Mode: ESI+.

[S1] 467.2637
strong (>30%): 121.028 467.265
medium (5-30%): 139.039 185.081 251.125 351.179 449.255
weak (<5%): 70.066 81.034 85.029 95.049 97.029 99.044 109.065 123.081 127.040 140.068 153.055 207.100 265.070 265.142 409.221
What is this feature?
The ion is C23H40NaO8+. It comes off at 175 s.
Assigned peaks: 81.034 C5H5O+; 85.029 C4H5O2+; 95.049 C6H7O+; 97.029 C5H5O2+; 99.044 C5H7O2+; 109.065 C7H9O+; 121.028 C7H5O2+; 127.040 C6H7O3+; 139.039 C7H7O3+; 153.055 C8H9O3+; 185.081 C9H13O4+; 251.125 C12H20NaO4+; 265.070 C11H14NaO6+; 351.179 C17H28NaO6+; 467.265 C23H40NaO8+ (precursor)

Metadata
Sample origin: Homo sapiens
MS platform: Q Exactive
Preparation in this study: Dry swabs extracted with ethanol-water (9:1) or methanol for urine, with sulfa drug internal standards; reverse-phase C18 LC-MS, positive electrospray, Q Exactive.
Sample: method: C18 positive ESI, Q Exactive; extract: ethanol-water (9:1); clinical group: healthy; material: anal region
Project: Amerindians UrbanizationGradient
MassIVE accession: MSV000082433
